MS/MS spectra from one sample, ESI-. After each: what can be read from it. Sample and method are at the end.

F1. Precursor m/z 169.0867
strong (>30%): 125.0971 [C8H13O- (loss of CO2)]
medium (5-30%): 169.0855 [C9H13O3- precursor] 150.9880 81.9528
weak (<5%): 109.0659 57.0341 [C3H5O- (loss of C6H8O2)]
Annotation: Likely formula C9H14O3 ([M-H]-, ion C9H13O3-). (p = 0.97). tR 2.4 min. Collision energy 40.
Possible structures for C9H14O3 [M-H]- (probability): 1,2,2-trimethyl-4-oxocyclopentane-1-carboxylic acid, CC1(C)CC(=O)CC1(C)C(=O)O, p=0.06; CC(=O)C1CC(C(=O)O)C1(C)C, p=0.06; 2,2-dimethyl-4-oxocyclohexane-1-carboxylic acid, CC1(C)CC(=O)CCC1C(=O)O, p=0.03; not listed, p=0.85

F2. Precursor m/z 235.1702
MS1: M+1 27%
strong (>30%): 220.1469 [C14H20O2-•]
medium (5-30%): 235.1705 [C15H23O2- precursor] 205.1238 [C13H17O2- (loss of C2H6)] 190.8487
weak (<5%): 220.1225 208.8597 178.0997 177.0918 [C11H13O2- (loss of C4H10)] 99.9258
Annotation: Likely formula C15H24O2 ([M-H]-, ion C15H23O2-). Likely class: Phenols. (p = 1.00). tR 2.3 min. Collision energy 40.
Possible structures for C15H24O2 [M-H]- (probability): 2,6-di-tert-butyl-4-methoxyphenol, COc1cc(C(C)(C)C)c(O)c(C(C)(C)C)c1, p=0.31; 2,5-Di-tert-butyl-4-methoxyphenol, COc1cc(C(C)(C)C)c(O)cc1C(C)(C)C, p=0.16; not listed, p=0.53

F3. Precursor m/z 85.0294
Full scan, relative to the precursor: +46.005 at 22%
strong (>30%): 85.0294 [C4H5O2- precursor]
medium (5-30%): 76.0084 57.0344 [C3H5O- (loss of CO)] 55.0186 [C3H3O- (loss of CH2O)]
Annotation: Likely formula C4H6O2 ([M-H]-, ion C4H5O2-). (p = 0.94). tR 2.0 min. Collision energy 40.
Possible structures for C4H6O2 [M-H]- (probability): Methacrylic acid, C=C(C)C(=O)O, p=0.22; 5-oxabicyclo[2.1.0]pentan-1-ol, OC12CCC1O2, p=0.16; cyclobut-2-ene-1,2-diol, OC1=CCC1O, p=0.08; not listed, p=0.54

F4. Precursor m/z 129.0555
strong (>30%): 129.0557 [C6H9O3- precursor] 85.0295 [C4H5O2- (loss of C2H4O)] 59.0135 [C2H3O2- (loss of C4H6O)] 58.9936
medium (5-30%): 98.9393 83.0503 [C5H7O- (loss of CH2O2)]
Annotation: The ion is C6H9O3-. (p = 1.00). tR 2.4 min. Collision energy 40.

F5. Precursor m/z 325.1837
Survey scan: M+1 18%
strong (>30%): 325.1844 [C18H29O3S- precursor] 183.0119 [C8H7O3S- (loss of C10H22)]
medium (5-30%): 197.0279 [C9H9O3S- (loss of C9H20)]
weak (<5%): 184.0192 [C8H8O3S-•] 111.8785
Annotation: Likely formula C18H30O3S ([M-H]-, ion C18H29O3S-). (p = 0.99). tR 2.4 min. Collision energy 40.
Possible structures for C18H30O3S [M-H]- (probability): 4-dodecan-3-ylbenzenesulfonic acid, CCCCCCCCCC(CC)c1ccc(S(=O)(=O)O)cc1, p=0.09; 4-dodecan-6-ylbenzenesulfonic acid, CCCCCCC(CCCCC)c1ccc(S(=O)(=O)O)cc1, p=0.09; 4-dodecan-2-ylbenzenesulfonic acid, CCCCCCCCCCC(C)c1ccc(S(=O)(=O)O)cc1, p=0.06; Dodecylbenzenesulfonic acid, CCCCCCCCCCCCc1ccc(S(=O)(=O)O)cc1, p=0.05; not listed, p=0.71

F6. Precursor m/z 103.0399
strong (>30%): 103.0402 [C4H7O3- precursor] 71.0503 57.0343 [C3H5O- (loss of CH2O2)]
medium (5-30%): 74.9615 59.0248
Annotation: The ion is C4H7O3-. (p = 1.00). tR 2.2 min. Collision energy 40.

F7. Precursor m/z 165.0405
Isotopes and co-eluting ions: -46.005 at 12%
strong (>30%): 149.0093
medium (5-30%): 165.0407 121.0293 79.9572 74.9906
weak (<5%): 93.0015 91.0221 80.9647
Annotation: No confident match or formula. tR 2.4 min. Collision energy 40.

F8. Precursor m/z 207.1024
strong (>30%): 207.1025 [C12H15O3- precursor] 137.0243 [C7H5O3- (loss of C5H10)] 126.9290 93.0344 [C6H5O- (loss of C6H10O2)]
medium (5-30%): 197.8942 181.9005 179.8843 143.0498 [C10H7O- (loss of C2H8O2)] 91.0187 85.0655 [C5H9O- (loss of C7H6O2)] 78.9591
weak (<5%): 144.0758 88.0187
Annotation: Likely formula C12H16O3 ([M-H]-, ion C12H15O3-). (p = 0.99). tR 2.1 min. Collision energy 40.
Possible structures for C12H16O3 [M-H]- (probability): Isoamyl salicylate, CC(C)CCOC(=O)c1ccccc1O, p=0.32; Amyl salicylate, CCCCCOC(=O)c1ccccc1O, p=0.21; 2-methylbutyl 2-hydroxybenzoate, CCC(C)COC(=O)c1ccccc1O, p=0.04; not listed, p=0.43

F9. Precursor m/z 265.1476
strong (>30%): 265.1472 [C12H25O4S- precursor] 96.9600 [HO4S- (loss of C12H24)]
weak (<5%): 179.0535 178.0485 79.9571
Annotation: Likely formula C12H26O4S ([M-H]-, ion C12H25O4S-). (p = 0.94). tR 2.3 min. Collision energy 40.
Possible structures for C12H26O4S [M-H]- (probability): Dodecyl sulfate, CCCCCCCCCCCCOS(=O)(=O)O, p=0.30; dodecan-6-yl hydrogen sulfate, CCCCCCC(CCCCC)OS(=O)(=O)O, p=0.06; dodecan-5-yl hydrogen sulfate, CCCCCCCC(CCCC)OS(=O)(=O)O, p=0.06; 2-methylundecyl hydrogen sulfate, CCCCCCCCCC(C)COS(=O)(=O)O, p=0.05; 7-methylundecyl hydrogen sulfate, CCCCC(C)CCCCCCOS(=O)(=O)O, p=0.04; not listed, p=0.49

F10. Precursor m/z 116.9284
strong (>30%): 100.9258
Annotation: No annotation. tR 2.3 min. Collision energy 40.

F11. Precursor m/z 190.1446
strong (>30%): 190.1452 [C9H20NO3- precursor] 172.1335 [C9H18NO2- (loss of H2O)] 137.9907 99.9255 96.0814 [C6H10N- (loss of C3H10O3)] 57.0343 [C3H5O- (loss of C6H15NO2)]
Annotation: The ion is C9H20NO3-. (p = 0.99). tR 2.1 min. Collision energy 40.
Possible structures for C9H21NO3 [M-H]- (probability): Triisopropanolamine, CC(O)CN(CC(C)O)CC(C)O, p=0.25; 1-[bis(1-hydroxypropyl)amino]propan-1-ol, CCC(O)N(C(O)CC)C(O)CC, p=0.06; not listed, p=0.69

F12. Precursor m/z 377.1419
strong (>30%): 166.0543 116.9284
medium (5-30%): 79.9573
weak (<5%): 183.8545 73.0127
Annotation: No annotation. tR 2.0 min. Collision energy 40.

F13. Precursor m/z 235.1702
strong (>30%): 220.1469 [C14H20O2-•]
medium (5-30%): 235.1698 [C15H23O2- precursor] 228.0111 205.1234 [C13H17O2- (loss of C2H6)] 190.8484 177.0917 [C11H13O2- (loss of C4H10)]
weak (<5%): 220.1670 220.1105 208.8597 199.8511 178.1002 134.8945 99.9255
Annotation: Likely formula C15H24O2 ([M-H]-, ion C15H23O2-). (p = 0.99). tR 2.1 min. Collision energy 40.
Possible structures for C15H24O2 [M-H]- (probability): 2,6-di-tert-butyl-4-methoxyphenol, COc1cc(C(C)(C)C)c(O)c(C(C)(C)C)c1, p=0.31; 2,5-Di-tert-butyl-4-methoxyphenol, COc1cc(C(C)(C)C)c(O)cc1C(C)(C)C, p=0.16; not listed, p=0.53

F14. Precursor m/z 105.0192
strong (>30%): 61.0294 [C2H5O2- (loss of CO2)] 59.9963 59.0136 [C2H3O2- (loss of CH2O2)]
medium (5-30%): 82.0016 78.9634 78.9588
Annotation: The ion is C3H5O4-. (p = 1.00). tR 2.3 min. Collision energy 40.

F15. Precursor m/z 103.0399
strong (>30%): 103.0401 [C4H7O3- precursor] 59.0138 [C2H3O2- (loss of C2H4O)] 57.0343 [C3H5O- (loss of CH2O2)]
Annotation: The ion is C4H7O3-. (p = 1.00). tR 2.4 min. Collision energy 40.

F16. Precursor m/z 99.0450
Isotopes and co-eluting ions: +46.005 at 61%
strong (>30%): 99.0451 [C5H7O2- precursor] 80.9632 57.0344 [C3H5O- (loss of C2H2O)]
medium (5-30%): 78.9588
Annotation: Likely formula C5H8O2 ([M-H]-, ion C5H7O2-). (p = 0.98). tR 2.0 min. Collision energy 40.
Possible structures for C5H8O2 [M-H]- (probability): penta-1,4-diene-2,4-diol, C=C(O)CC(=C)O, p=0.30; not listed, p=0.70

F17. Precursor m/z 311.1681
strong (>30%): 311.1685 [C17H27O3S- precursor] 183.0118 [C8H7O3S- (loss of C9H20)]
medium (5-30%): 184.0195 [C8H8O3S-•]
weak (<5%): 198.0348 197.0271 [C9H9O3S- (loss of C8H18)] 169.8618 119.0490 89.0426 [C4H9S-]
Annotation: Likely formula C17H28O3S ([M-H]-, ion C17H27O3S-). (p = 0.98). tR 2.4 min. Collision energy 40.
Possible structures for C17H28O3S [M-H]- (probability): 4-undecan-3-ylbenzenesulfonic acid, CCCCCCCCC(CC)c1ccc(S(=O)(=O)O)cc1, p=0.13; 4-undecan-6-ylbenzenesulfonic acid, CCCCCC(CCCCC)c1ccc(S(=O)(=O)O)cc1, p=0.11; C11-LAS, CCCCCCC(CCCC)c1ccc(S(=O)(=O)O)cc1, p=0.07; 4-undecan-2-ylbenzenesulfonic acid, CCCCCCCCCC(C)c1ccc(S(=O)(=O)O)cc1, p=0.07; not listed, p=0.62

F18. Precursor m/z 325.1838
strong (>30%): 325.1845 [C18H29O3S- precursor] 183.0119 [C8H7O3S- (loss of C10H22)]
medium (5-30%): 232.1731 197.0271 [C9H9O3S- (loss of C9H20)] 184.0193 [C8H8O3S-•]
weak (<5%): 234.0448 200.7739 168.8087 93.8692 70.9480
Annotation: Likely formula C18H30O3S ([M-H]-, ion C18H29O3S-). (p = 0.94). tR 2.2 min. Collision energy 40.
Possible structures for C18H30O3S [M-H]- (probability): 4-dodecan-3-ylbenzenesulfonic acid, CCCCCCCCCC(CC)c1ccc(S(=O)(=O)O)cc1, p=0.13; 4-dodecan-6-ylbenzenesulfonic acid, CCCCCCC(CCCCC)c1ccc(S(=O)(=O)O)cc1, p=0.07; 3-dodecan-3-ylbenzenesulfonic acid, CCCCCCCCCC(CC)c1cccc(S(=O)(=O)O)c1, p=0.05; 4-dodecan-2-ylbenzenesulfonic acid, CCCCCCCCCCC(C)c1ccc(S(=O)(=O)O)cc1, p=0.05; not listed, p=0.70

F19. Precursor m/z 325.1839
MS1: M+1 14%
strong (>30%): 325.1840 [C18H29O3S- precursor] 183.0119 [C8H7O3S- (loss of C10H22)]
weak (<5%): 197.0269 [C9H9O3S- (loss of C9H20)] 184.0197 165.9291
Annotation: Likely formula C18H30O3S ([M-H]-, ion C18H29O3S-). (p = 0.99). tR 2.0 min. Collision energy 40.
Possible structures for C18H30O3S [M-H]- (probability): 4-dodecan-3-ylbenzenesulfonic acid, CCCCCCCCCC(CC)c1ccc(S(=O)(=O)O)cc1, p=0.09; 4-dodecan-6-ylbenzenesulfonic acid, CCCCCCC(CCCCC)c1ccc(S(=O)(=O)O)cc1, p=0.09; 4-dodecan-2-ylbenzenesulfonic acid, CCCCCCCCCCC(C)c1ccc(S(=O)(=O)O)cc1, p=0.06; Dodecylbenzenesulfonic acid, CCCCCCCCCCCCc1ccc(S(=O)(=O)O)cc1, p=0.05; not listed, p=0.71

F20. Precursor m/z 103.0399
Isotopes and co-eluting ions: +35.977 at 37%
strong (>30%): 103.0400 [C4H7O3- precursor] 71.0502 59.0137 [C2H3O2- (loss of C2H4O)] 57.0343 [C3H5O- (loss of CH2O2)]
medium (5-30%): 84.0688 74.0328 73.9097
Annotation: The ion is C4H7O3-. (p = 1.00). tR 2.0 min. Collision energy 40.

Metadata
MS platform: Thermo Q Exactive HF-X Orbitrap
Method: data-dependent MS/MS, negative mode
Run type: pooled QC
This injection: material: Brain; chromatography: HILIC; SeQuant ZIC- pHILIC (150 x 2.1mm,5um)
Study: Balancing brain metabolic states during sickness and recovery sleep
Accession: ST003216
